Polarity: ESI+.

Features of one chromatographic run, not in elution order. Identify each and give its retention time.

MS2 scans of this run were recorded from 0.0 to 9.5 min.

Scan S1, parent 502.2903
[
- 55.0548		26
- 57.0704		69
- 69.0703		30
- 71.0858		31
- 81.0702		28 <C6H9+>
- 83.0856		35 <C6H11+>
- 85.1015		29 <C6H13+>
- 86.0965		102
- 90.9767		25
- 95.0854		30 <C7H11+>
- 97.1014		22 <C7H13+>
- 104.1070		305
- 109.1014		20 <C8H13+>
- 120.9663		190
- 155.0105		70
- 164.0083		31 <C2H8NNaO4P+>
- 176.9925		31 <C3H7NaO5P+>
- 195.0028		117 <C3H9NaO6P+>
- 313.2730		608
- 314.2750		23
- 339.2903		298 <C21H39O3+>
- 441.2380		302 <C21H39NaO6P+ (C2H7NO lost)>
- 443.2526		229
- 449.2636		29
- 459.2483		1000 <C21H41NaO7P+ (C2H5N lost)>
- 460.2507		114
- 502.2849		209 <precursor>
]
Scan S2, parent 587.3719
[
- 81.0700		77 <C6H9+>
- 83.0859		72 <C6H11+>
- 95.0861		70 <C7H11+>
- 107.0862		65 <C8H11+>
- 109.1012		209 <C8H13+>
- 121.1014		83 <C9H13+>
- 126.0218		355 <C2H8NO3S+>
- 133.1010		61 <C10H13+>
- 135.1168		100 <C10H15+>
- 143.0861		79 <C11H11+>
- 145.1011		215 <C11H13+>
- 147.1161		104 <C11H15+>
- 159.1171		111 <C12H15+>
- 201.1630		74 <C15H21+>
- 215.1783		63
- 227.1801		87 <C17H23+>
- 229.1959		63 <C17H25+>
- 253.1955		669 <C19H25+>
- 255.2101		400 <C19H27+>
- 262.1105		64 <C11H20NO4S+>
- 281.2269		98 <C21H29+>
- 295.2401		126
- 335.2739		614 <C17H39N2O2S+>
- 363.3059		92
- 391.3005		258
- 516.3145		1000 <C30H46NO4S+ (H9NO3 lost)>
- 517.3173		74
- 534.3235		226 <C30H48NO5S+ (2 H2O + NH3 lost)>
]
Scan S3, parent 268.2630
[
- 55.0548		32 <C4H7+>
- 56.0501		53 <C3H6N+>
- 57.0704		68 <C4H9+>
- 67.0546		50 <C5H7+>
- 69.0702		51 <C5H9+>
- 79.0543		45 <C6H7+>
- 81.0700		54 <C6H9+>
- 83.0859		51 <C6H11+>
- 90.9768		35
- 93.0704		55 <C7H9+>
- 95.0857		178 <C7H11+>
- 97.1012		44 <C7H13+>
- 107.0855		46 <C8H11+>
- 109.1008		49 <C8H13+>
- 119.0493		36
- 121.1013		137 <C9H13+>
- 123.1169		41 <C9H15+>
- 135.0805		37
- 238.2529		77 <C16H32N+ (CH2O lost)>
- 244.1574		33
- 249.1833		60
- 250.2544		112
- 253.1378		37
- 268.2633		1000 <precursor>
]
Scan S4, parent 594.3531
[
- 67.0546		56 <C5H7+>
- 69.0155		44
- 76.9175		47
- 86.0965		531 <C5H12N+>
- 91.0546		48 <C7H7+>
- 93.0702		92 <C7H9+>
- 102.0666		48
- 104.1071		762 <C5H14NO+>
- 146.9820		1000 <C2H5NaO4P+>
- 184.0735		63
- 214.0177		47
- 235.7961		51
- 389.3056		90 <C25H41O3+>
- 411.2863		193
- 535.2833		404
- 594.3501		88 <precursor>
]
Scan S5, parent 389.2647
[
- 60.0449		1000 <C2H6NO+>
- 85.0285		31
- 95.0856		24
- 97.1014		23
- 105.0697		33
- 106.0499		309 <C3H8NO3+>
- 106.0732		21
- 109.1013		28
- 157.0609		358 <C6H9N2O3+>
- 175.0714		27
- 238.2165		22
- 256.2268		69 <C15H30NO2+>
- 284.2216		152 <C16H30NO3+>
- 353.2442		97 <C19H33N2O4+ (2 H2O lost)>
- 371.2547		56 <C19H35N2O5+ (H2O lost)>
]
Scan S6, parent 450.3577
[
- 55.0548		33
- 60.0812		198 <C3H10N+>
- 67.0546		158 <C5H7+>
- 69.0701		76 <C5H9+>
- 81.0700		218 <C6H9+>
- 83.0856		44 <C6H11+>
- 85.0285		1000 <C4H5O2+>
- 93.0698		28
- 95.0855		249 <C7H11+>
- 97.1012		25
- 107.0855		26
- 109.1013		100 <C8H13+>
- 113.0001		52
- 123.1167		45 <C9H15+>
- 137.1325		26
- 144.1017		60 <C7H14NO2+>
- 169.0260		85
- 337.2736		31
- 447.3466		31
- 450.3578		762 <precursor>
]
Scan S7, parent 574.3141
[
- 55.0548		39
- 57.0341		26
- 57.0704		40
- 67.0546		242 <C5H7+>
- 69.0703		67 <C5H9+>
- 79.0543		158 <C6H7+>
- 81.0700		234 <C6H9+>
- 83.0858		58 <C6H11+>
- 88.0394		71 <C3H6NO2+>
- 89.0597		27
- 91.0544		138 <C7H7+>
- 93.0698		156 <C7H9+>
- 95.0854		202 <C7H11+>
- 98.9844		91 <H4O4P+>
- 104.1066		28
- 105.0701		121 <C8H9+>
- 107.0855		113 <C8H11+>
- 109.1012		69 <C8H13+>
- 119.0855		144 <C9H11+>
- 121.1013		84 <C9H13+>
- 133.1013		86 <C10H13+>
- 135.1168		30
- 145.1009		29
- 155.0108		34
- 313.2736		72 <C19H37O3+>
- 385.2758		31
- 389.3049		1000 <C25H41O3+>
- 390.3081		129
]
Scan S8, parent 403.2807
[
- 60.0449		1000 <C2H6NO+>
- 106.0499		267 <C3H8NO3+>
- 157.0609		345 <C6H9N2O3+>
- 270.2425		59 <C16H32NO2+>
- 298.2376		133 <C17H32NO3+>
- 367.2609		68 <C20H35N2O4+ (2 H2O lost)>
- 385.2698		58 <C20H37N2O5+ (H2O lost)>
]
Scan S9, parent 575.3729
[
- 81.0702		49 <C6H9+>
- 95.0857		40 <C7H11+>
- 105.0699		39 <C8H9+>
- 109.1011		55 <C8H13+>
- 126.0221		311
- 133.1014		29 <C10H13+>
- 145.1015		196 <C11H13+>
- 159.1169		190 <C12H15+>
- 161.1325		34 <C12H17+>
- 171.1174		43 <C13H15+>
- 184.0744		32
- 185.1320		46 <C14H17+>
- 187.1488		44 <C14H19+>
- 197.1336		28
- 199.1477		52 <C15H19+>
- 213.1642		97 <C16H21+>
- 215.1789		31 <C16H23+>
- 227.1797		53 <C17H23+>
- 241.1955		55 <C18H25+>
- 250.1110		33
- 253.1944		121 <C19H25+>
- 269.1898		35
- 281.2260		54
- 379.3004		326
- 465.2517		113
- 504.3145		1000 <C29H46NO4S+ (H9NO3 lost)>
- 505.3177		142
- 522.3265		323 <C29H48NO5S+ (2 H2O + NH3 lost)>
]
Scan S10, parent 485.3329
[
- 84.0444		134 <C4H6NO+>
- 88.0395		26
- 89.0712		57 <C3H9N2O+>
- 101.0710		139 <C4H9N2O+>
- 130.0500		649 <C5H8NO3+>
- 147.0765		1000 <C5H11N2O3+>
- 184.0605		63 <C8H10NO4+>
- 200.1028		30
- 201.0876		167 <C8H13N2O4+>
- 218.1139		368 <C8H16N3O4+>
- 268.2271		82 <C16H30NO2+>
- 299.2576		35
- 438.2655		61
- 445.2928		87
]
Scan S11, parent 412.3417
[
- 60.0814		121 <C3H10N+>
- 81.0704		29
- 85.0285		1000 <C4H5O2+>
- 95.0861		21
- 109.1013		23
- 219.2427		20
- 251.2382		22
- 312.0029		20
- 412.3430		461 <precursor>
]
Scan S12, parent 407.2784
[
- 81.0702		146 <C6H9+>
- 95.0858		210 <C7H11+>
- 105.0700		154 <C8H9+>
- 107.0858		124 <C8H11+>
- 109.1013		102 <C8H13+>
- 119.0855		105 <C9H11+>
- 121.1015		95 <C9H13+>
- 131.0855		115 <C10H11+>
- 133.1014		111 <C10H13+>
- 135.1169		162 <C10H15+>
- 145.1013		126 <C11H13+>
- 147.1171		165 <C11H15+>
- 157.1012		174 <C12H13+>
- 159.1171		194 <C12H15+>
- 161.1324		95 <C12H17+>
- 171.1168		95 <C13H15+>
- 199.1483		91 <C15H19+>
- 207.1381		94
- 307.2415		114 <C23H31+>
- 317.2271		109 <C24H29+ (H10O5 lost)>
- 335.2363		440 <C24H31O+ (H8O4 lost)>
- 343.2631		142 <C23H35O2+ (CH2O2 + H2O lost)>
- 353.2480		1000 <C24H33O2+ (3 H2O lost)>
- 354.2511		96
- 355.2634		589
- 371.2588		297 <C24H35O3+ (2 H2O lost)>
- 373.2756		147
- 389.2704		211 <C24H37O4+ (H2O lost)>
]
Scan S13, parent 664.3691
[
- 70.0658		70
- 86.0967		63
- 95.0858		61 <C7H11+>
- 107.0855		42 <C8H11+>
- 119.0858		84 <C9H11+>
- 121.1009		98 <C9H13+>
- 133.1018		61 <C10H13+>
- 137.0961		70 <C9H13O+>
- 147.1166		60 <C11H15+>
- 149.1325		58 <C11H17+>
- 159.1167		82 <C12H15+>
- 161.1333		63 <C12H17+>
- 173.1325		77 <C13H17+>
- 187.1482		99 <C14H19+>
- 191.1438		183 <C13H19O+>
- 201.1621		43
- 205.1226		55 <C13H17O2+>
- 205.1590		51 <C14H21O+>
- 215.1440		65 <C15H19O+>
- 219.1389		43 <C14H19O2+>
- 219.1751		68 <C15H23O+>
- 280.2297		52
- 379.3016		96
- 397.3115		71 <C27H41O2+>
- 407.2960		587 <C28H39O2+>
- 425.3050		1000 <C28H41O3+>
- 426.3084		84
- 471.3127		424
]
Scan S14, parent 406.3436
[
- 68.9073		12
- 81.0817		13
- 83.0606		19 <C4H7N2+>
- 95.0604		102 <C5H7N2+>
- 333.3263		448 <C22H41N2+ (C2H3NO2 lost)>
- 334.3299		15
- 360.3380		436 <C23H42N3+ (CH2O2 lost)>
- 361.3408		55
- 362.3527		99 <C23H44N3+ (CO2 lost)>
- 369.2808		26
- 370.2827		19
- 406.3428		1000 <precursor>
]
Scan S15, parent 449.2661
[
- 55.0548		39
- 57.0340		38
- 60.0813		33
- 67.0546		110 <C5H7+>
- 69.0702		71 <C5H9+>
- 79.0544		30
- 81.0701		171 <C6H9+>
- 83.0855		63 <C6H11+>
- 85.0285		163 <C4H5O2+>
- 93.0699		55 <C7H9+>
- 95.0857		155 <C7H11+>
- 97.1012		38
- 107.0854		36
- 109.1013		77 <C8H13+>
- 112.9999		476 <CH6O4P+>
- 121.1011		46 <C9H13+>
- 123.1170		52 <C9H15+>
- 135.1167		29
- 169.0262		1000 <C4H10O5P+>
- 187.0368		37
- 245.2262		50 <C18H29+>
- 263.2377		65 <C18H31O+>
- 337.2737		291 <C21H37O3+>
- 338.2771		45
]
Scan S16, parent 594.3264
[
- 81.0700		39
- 95.0855		48 <C7H11+>
- 135.1166		38
- 141.0186		64 <C6H5O4+>
- 149.1324		53 <C11H17+>
- 151.0756		1000 <C9H11O2+>
- 165.0914		37
- 175.0755		197 <C11H11O2+>
- 177.1284		32
- 180.1018		128 <C10H14NO2+>
- 191.1066		314 <C12H15O2+>
- 205.1234		60 <C13H17O2+>
- 217.0867		165 <C13H13O3+>
- 247.0966		50 <C14H15O4+>
- 263.1998		53 <C17H27O2+>
- 280.8146		31
- 291.0867		100 <C15H15O6+>
]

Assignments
S1 (502.2903): C23H46NO7P, [M+Na]+: LPE 18:1 or an isomer (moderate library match). Retention time: 6.43 min.
S2 (587.3719): C30H55N2O7S+; most likely C30H51NO7S as [M+NH4]+. No structure assigned. Class: Steroids and steroid derivatives. Retention time: 4.85 min.
Candidates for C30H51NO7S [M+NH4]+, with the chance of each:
CC(C=CC(C)C1CCC2C3C(O)CC4CC(O)CCC4(C)C3CC(O)C12C)C(C)C(=O)NCCS(=O)(=O)O (in silico), p=0.11
none of these, p=0.89
S3 (268.2630): The ion is C17H34NO+. Retention time: 5.54 min.
S4 (594.3531): Lipid LPC 22:4 (C30H54NO7P, [M+Na]+); chains and positions are not fixed. Retention time: 6.43 min.
S5 (389.2647): C19H37N2O6+; most likely C19H36N2O6 as [M+H]+. No structure assigned. Retention time: 5.34 min.
Candidates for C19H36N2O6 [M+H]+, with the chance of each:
CC(C)CCCCCCCCCC(=O)NC(CO)C(=O)NC(CO)C(=O)O (in silico), p=0.14
CCCCCCCCCCCCC(=O)NC(CO)C(=O)NC(CO)C(=O)O (in silico), p=0.07
none of these, p=0.79
S6 (450.3577): Lipid: CAR 20:3 (C27H47NO4, [M+H]+). Retention time: 6.62 min.
S7 (574.3141): The ion is C28H49NO9P+. Class: Glycerophospholipids. Retention time: 6.32 min.
S8 (403.2807): C20H39N2O6+; most likely C20H38N2O6 as [M+H]+. No structure assigned. Retention time: 5.79 min.
Candidates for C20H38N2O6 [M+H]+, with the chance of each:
CCCCCCCCCCCCCC(=O)NC(CO)C(=O)NC(CO)C(=O)O (in silico), p=0.15
CC(C)CCCCCCCCCCC(=O)NC(CO)C(=O)NC(CO)C(=O)O (in silico), p=0.03
none of these, p=0.82
S9 (575.3729): Level 3: related to the [M+NH4]+ ion of trihydroxycholestanoic acid, CC(CCCC(C)C1CCC2C3C(O)CC4CC(O)CCC4(C)C3CC(O)C12C)C(=O)O, with +C2H5NO2S (+107.0041 Da). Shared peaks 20, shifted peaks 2. Ion C29H55N2O7S+, neutral C29H51NO7S. The link is tentative. Retention time: 4.73 min.
S10 (485.3329): C24H45N4O6+; most likely C24H44N4O6 as [M+H]+. No structure assigned. Retention time: 5.73 min.
Candidates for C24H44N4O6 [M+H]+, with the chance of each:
CCCCCCCCCCCCCC(=O)NCC(=O)NC(C)C(=O)NC(CCC(N)=O)C(=O)O, p=0.49
none of these, p=0.51
S11 (412.3417): The ion is C24H46NO4+. Retention time: 6.48 min.
S12 (407.2784): Level 3: C24H38O5 | [M+H]+ | CC(CCC(=O)O)C1CCC2C3C(=O)C(O)C4CC(O)CCC4(C)C3CCC12C or isomer. Retention time: 4.98 min.
S13 (664.3691): The ion is C35H54NO11+. Retention time: 5.13 min.
S14 (406.3436): C24H44N3O2+; most likely C24H43N3O2 as [M+H]+. No structure assigned. Retention time: 5.83 min.
S15 (449.2661): C22H42O7P+; most likely C22H41O7P as [M+H]+. No structure assigned. Class: Glycerophospholipids. Retention time: 6.65 min.
Candidates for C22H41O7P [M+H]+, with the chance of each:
CCCCCC=CCC=CCCCCCCCC(=O)OCC(O)COP(=O)(O)OC, p=0.44
CCCCCC=CCC=CCCCCCCCC(=O)OC(CO)COP(=O)(O)OC (in silico), p=0.05
none of these, p=0.51
S16 (594.3264): C31H48NO10+; most likely C31H44O10 as [M+NH4]+. No structure assigned. Retention time: 5.59 min.
